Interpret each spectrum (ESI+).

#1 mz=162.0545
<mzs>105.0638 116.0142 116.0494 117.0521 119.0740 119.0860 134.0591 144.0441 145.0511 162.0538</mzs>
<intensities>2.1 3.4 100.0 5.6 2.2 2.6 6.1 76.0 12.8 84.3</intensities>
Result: Likely formula C9H7NO2 ([M+H]+, ion C9H8NO2+). Confidence 0.96. Retention 2.5 min.
Peaks: 162.0538 C9H8NO2+ (precursor); 144.0441 C9H6NO+; 134.0591 C8H8NO+; 116.0494 C8H6N+
Ranked candidates for C9H7NO2 [M+H]+: 2,4-Quinolinediol, Oc1cc(O)c2ccccc2n1, p=0.21; 2,8-Quinolinediol, O=c1ccc2cccc(O)c2[nH]1, p=0.06; quinoline-2,6-diol, Oc1ccc2nc(O)ccc2c1, p=0.04; 7-hydroxy-1H-quinolin-2-one, O=c1ccc2ccc(O)cc2[nH]1, p=0.04; none of these, p=0.65

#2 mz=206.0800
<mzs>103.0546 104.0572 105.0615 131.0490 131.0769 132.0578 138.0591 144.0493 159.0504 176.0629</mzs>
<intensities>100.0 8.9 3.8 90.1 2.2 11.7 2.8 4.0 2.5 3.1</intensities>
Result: The ion is C11H12NO3+. Confidence 0.92. Retention 3.2 min.
Peaks: 131.0490 C9H7O+; 103.0546 C8H7+

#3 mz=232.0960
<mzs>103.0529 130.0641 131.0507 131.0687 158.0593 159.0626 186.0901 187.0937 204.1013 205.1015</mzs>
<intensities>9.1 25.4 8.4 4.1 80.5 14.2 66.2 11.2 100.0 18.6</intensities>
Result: Likely formula C13H13NO3 ([M+H]+, ion C13H14NO3+). Confidence 0.94. Retention 3.3 min.
Peaks: 204.1013 C12H14NO2+; 186.0901 C12H12NO+; 158.0593 C10H8NO+; 130.0641 C9H8N+; 103.0529 C8H7+

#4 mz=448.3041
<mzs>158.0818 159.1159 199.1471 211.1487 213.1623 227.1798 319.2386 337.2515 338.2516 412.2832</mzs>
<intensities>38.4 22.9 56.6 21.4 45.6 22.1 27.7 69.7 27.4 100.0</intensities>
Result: Best ion formula, uncertain: C26H42NO5+. Another ion of the same compound would help confirm this. Confidence 0.70. Retention 3.6 min.
Peaks: 412.2832 C26H38NO3+; 337.2515 C24H33O+; 319.2386 C24H31+; 227.1798 C17H23+; 213.1623 C16H21+; 211.1487 C16H19+; 199.1471 C15H19+; 159.1159 C12H15+; 158.0818 C7H12NO3+

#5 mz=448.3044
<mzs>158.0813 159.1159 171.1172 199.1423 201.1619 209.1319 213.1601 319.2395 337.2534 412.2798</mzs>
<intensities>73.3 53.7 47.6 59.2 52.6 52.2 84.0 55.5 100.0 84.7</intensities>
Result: glycocholic acid, CC(CCC(=O)NCC(=O)O)C1CCC2C3C(O)CC4CC(O)CCC4(C)C3CC(O)C12C or a close isomer (C26H43NO6, [M+H-H2O]+). Likely class: Steroids and steroid derivatives. Confidence 0.96. Retention 4.1 min.
Peaks: 412.2798 C26H38NO3+; 337.2534 C24H33O+; 319.2395 C24H31+; 209.1319 C16H17+; 201.1619 C15H21+; 171.1172 C13H15+; 159.1159 C12H15+; 158.0813 C7H12NO3+
Ranked candidates for C26H43NO6 [M+H-H2O]+: glycocholic acid, CC(CCC(=O)NCC(=O)O)C1CCC2C3C(O)CC4CC(O)CCC4(C)C3CC(O)C12C, p=0.38; none of these, p=0.62

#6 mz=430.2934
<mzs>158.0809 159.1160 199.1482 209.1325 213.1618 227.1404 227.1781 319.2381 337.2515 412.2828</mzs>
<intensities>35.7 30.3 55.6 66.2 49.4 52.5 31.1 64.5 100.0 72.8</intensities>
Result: The ion is C26H40NO4+. Likely class: Steroids and steroid derivatives. Confidence 1.00. Retention 4.7 min.
Peaks: 412.2828 C26H38NO3+; 337.2515 C24H33O+; 319.2381 C24H31+; 227.1781 C17H23+; 227.1404 C16H19O+; 213.1618 C16H21+; 209.1325 C16H17+; 199.1482 C15H19+; 159.1160 C12H15+; 158.0809 C7H12NO3+

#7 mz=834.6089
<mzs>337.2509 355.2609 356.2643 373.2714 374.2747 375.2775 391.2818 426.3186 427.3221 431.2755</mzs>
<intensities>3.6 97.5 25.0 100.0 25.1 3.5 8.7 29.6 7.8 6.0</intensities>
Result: The ion is C48H84NO10+. Confidence 0.97. Retention 5.0 min.
Peaks: 391.2818 C24H39O4+; 373.2714 C24H37O3+; 355.2609 C24H35O2+

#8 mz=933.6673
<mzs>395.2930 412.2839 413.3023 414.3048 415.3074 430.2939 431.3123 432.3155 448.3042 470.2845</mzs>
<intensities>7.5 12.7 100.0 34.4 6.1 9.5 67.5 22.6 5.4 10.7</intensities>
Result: The ion is C54H93O12+. Likely class: Steroids and steroid derivatives. Confidence 0.99. Retention 5.1 min.
Peaks: 431.3123 C27H43O4+; 413.3023 C27H41O3+; 395.2930 C27H39O2+
Ranked candidates for C27H46O6 [2M+H]+: CC(CCC(O)C(C)C(=O)O)C1CCC2C3C(O)CC4CC(O)CCC4(C)C3CC(O)C12C, p=0.30; CC(CCCC(C)(O)C(=O)O)C1CCC2C3C(O)CC4CC(O)CCC4(C)C3CC(O)C12C, p=0.08; CC(CCCC(CO)C(=O)O)C1CCC2C3C(O)CC4CC(O)CCC4(C)C3CC(O)C12C, p=0.06; CC(CCCC(C)C1C(O)CC2C3C(O)CC4CC(O)CCC4(C)C3CC(O)C21C)C(=O)O, p=0.04; none of these, p=0.52

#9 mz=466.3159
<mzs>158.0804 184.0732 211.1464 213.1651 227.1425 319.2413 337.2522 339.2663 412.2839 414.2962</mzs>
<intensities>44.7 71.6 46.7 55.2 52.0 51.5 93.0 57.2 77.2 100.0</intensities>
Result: Best formula C26H43NO6 as [M+H]+; not identified further. Retention 5.5 min.
Peaks: 412.2839 C26H38NO3+; 339.2663 C24H35O+; 337.2522 C24H33O+; 319.2413 C24H31+; 227.1425 C16H19O+; 213.1651 C16H21+; 211.1464 C16H19+; 158.0804 C7H12NO3+

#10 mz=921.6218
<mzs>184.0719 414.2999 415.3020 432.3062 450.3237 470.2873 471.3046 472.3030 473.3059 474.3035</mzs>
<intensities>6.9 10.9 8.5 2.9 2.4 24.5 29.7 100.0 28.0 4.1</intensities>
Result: The ion is C52H86N2NaO10+. Likely class: Steroids and steroid derivatives. Confidence 0.99. Retention 5.6 min.

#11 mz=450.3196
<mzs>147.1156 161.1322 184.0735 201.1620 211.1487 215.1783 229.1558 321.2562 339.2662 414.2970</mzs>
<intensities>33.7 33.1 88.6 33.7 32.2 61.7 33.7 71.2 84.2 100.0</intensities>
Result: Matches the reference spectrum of glycodeoxycholic acid. Formula C26H43NO5, ion [M+H]+, structure CC(CCC(=O)NCC(=O)O)C1CCC2C3CCC4CC(O)CCC4(C)C3CC(O)C12C. (Lipids and lipid-like molecules / Steroids and steroid derivatives). Retention 6.4 min.
Peaks: 414.2970 C26H40NO3+; 339.2662 C24H35O+; 321.2562 C24H33+; 229.1558 C16H21O+; 215.1783 C16H23+; 211.1487 C16H19+; 201.1620 C15H21+; 161.1322 C12H17+; 147.1156 C11H15+

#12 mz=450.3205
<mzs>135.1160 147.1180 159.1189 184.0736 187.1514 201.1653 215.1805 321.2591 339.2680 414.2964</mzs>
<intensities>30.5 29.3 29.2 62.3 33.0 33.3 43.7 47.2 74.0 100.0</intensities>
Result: Formula only (level 4): ion C26H44NO5+; adduct uncertain. Retention 7.7 min.
Peaks: 414.2964 C26H40NO3+; 339.2680 C24H35O+; 321.2591 C24H33+; 215.1805 C16H23+; 201.1653 C15H21+; 147.1180 C11H15+; 135.1160 C10H15+

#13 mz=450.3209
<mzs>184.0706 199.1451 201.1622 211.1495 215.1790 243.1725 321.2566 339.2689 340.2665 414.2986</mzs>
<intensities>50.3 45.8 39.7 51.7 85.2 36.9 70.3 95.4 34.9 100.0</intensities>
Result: Level 3: C26H43NO5 | [M+H]+ | glycodeoxycholic acid or isomer | CC(CCC(=O)NCC(=O)O)C1CCC2C3CCC4CC(O)CCC4(C)C3CC(O)C12C. Retention 7.9 min.
Peaks: 414.2986 C26H40NO3+; 339.2689 C24H35O+; 321.2566 C24H33+; 243.1725 C17H23O+; 215.1790 C16H23+; 211.1495 C16H19+; 201.1622 C15H21+

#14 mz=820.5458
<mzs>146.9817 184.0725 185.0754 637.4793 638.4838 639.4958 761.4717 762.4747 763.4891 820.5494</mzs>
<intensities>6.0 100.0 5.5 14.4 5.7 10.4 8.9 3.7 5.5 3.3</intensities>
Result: The ion is C44H80NNaO9P+. Likely class: Glycerophospholipids. Confidence 0.94. Retention 8.4 min.
Peaks: 820.5494 C44H80NNaO9P+ (precursor); 763.4891 C41H73NaO9P+; 761.4717 C41H71NaO9P+; 146.9817 C2H5NaO4P+

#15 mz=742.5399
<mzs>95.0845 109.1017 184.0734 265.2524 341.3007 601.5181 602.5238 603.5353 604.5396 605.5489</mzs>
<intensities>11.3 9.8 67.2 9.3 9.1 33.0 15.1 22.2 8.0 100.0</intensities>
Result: The ion is C41H77NO8P+. Likely class: Glycerophospholipids. Confidence 0.98. Retention 8.5 min.
Peaks: 605.5489 C39H73O4+; 603.5353 C39H71O4+; 601.5181 C39H69O4+; 341.3007 C21H41O3+; 265.2524 C18H33O+; 109.1017 C8H13+; 95.0845 C7H11+

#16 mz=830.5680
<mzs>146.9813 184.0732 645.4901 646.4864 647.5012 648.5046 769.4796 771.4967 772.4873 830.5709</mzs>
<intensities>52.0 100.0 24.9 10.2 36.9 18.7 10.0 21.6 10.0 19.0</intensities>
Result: The ion is C46H82NNaO8P+. Likely class: Glycerophospholipids. Confidence 0.94. Retention 9.5 min.
Peaks: 830.5709 C46H82NNaO8P+ (precursor); 772.4873 C42H72NNaO8P+; 771.4967 C43H73NaO8P+; 146.9813 C2H5NaO4P+

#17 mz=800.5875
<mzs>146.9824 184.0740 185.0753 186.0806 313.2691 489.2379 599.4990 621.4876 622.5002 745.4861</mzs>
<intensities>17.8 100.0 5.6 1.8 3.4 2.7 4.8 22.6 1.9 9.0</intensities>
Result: Likely formula C44H82NO9P ([M+H]+, ion C44H83NO9P+). Confidence 0.91. Retention 9.6 min.
Peaks: 599.4990 C39H67O4+; 146.9824 C4H4O4P+

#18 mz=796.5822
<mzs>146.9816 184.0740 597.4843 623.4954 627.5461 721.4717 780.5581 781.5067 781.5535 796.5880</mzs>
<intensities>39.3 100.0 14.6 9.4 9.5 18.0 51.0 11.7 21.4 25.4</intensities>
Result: Likely formula C45H82NO8P ([M+H]+, ion C45H83NO8P+). Likely class: Glycerophospholipids. Confidence 0.91. Retention 11.0 min.
Peaks: 796.5880 C45H83NO8P+ (precursor); 780.5581 C44H79NO8P+; 627.5461 C38H76O4P+; 623.4954 C34H72O7P+

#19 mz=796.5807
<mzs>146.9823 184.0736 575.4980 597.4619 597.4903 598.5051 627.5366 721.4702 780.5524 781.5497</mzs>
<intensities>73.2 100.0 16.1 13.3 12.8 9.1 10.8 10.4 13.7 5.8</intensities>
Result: Likely formula C45H82NO8P ([M+H]+, ion C45H83NO8P+). Likely class: Glycerophospholipids. Confidence 0.92. Retention 11.1 min.
Peaks: 780.5524 C44H79NO8P+; 627.5366 C41H71O4+; 597.4619 C35H66O5P+; 146.9823 C4H4O4P+

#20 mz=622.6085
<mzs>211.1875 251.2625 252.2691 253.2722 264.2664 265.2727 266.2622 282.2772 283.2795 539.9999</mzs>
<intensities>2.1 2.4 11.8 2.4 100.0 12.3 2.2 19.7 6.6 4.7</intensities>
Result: ceramide; Cer 18:1;O2/22:0; C40H79NO3; [M+H]+. Retention 11.5 min.
Peaks: 282.2772 C18H36NO+; 264.2664 C18H34N+; 252.2691 C17H34N+

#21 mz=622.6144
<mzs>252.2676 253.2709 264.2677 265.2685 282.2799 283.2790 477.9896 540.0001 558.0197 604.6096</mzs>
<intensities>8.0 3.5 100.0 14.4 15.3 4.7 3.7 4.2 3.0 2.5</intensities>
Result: ceramide; Cer 18:1;O2/22:0; C40H79NO3; [M+H]+. Retention 11.6 min.
Peaks: 282.2799 C18H36NO+; 264.2677 C18H34N+; 252.2676 C17H34N+

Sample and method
Source given for the study: animalia
Mass spectrometer: maXis
Preparation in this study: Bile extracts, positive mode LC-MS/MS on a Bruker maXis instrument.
Method: positive mode LC-MS/MS, maXis
Material: bile
Study: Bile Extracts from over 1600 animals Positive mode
Tags: Bile Acids, Animals, Bile Salts
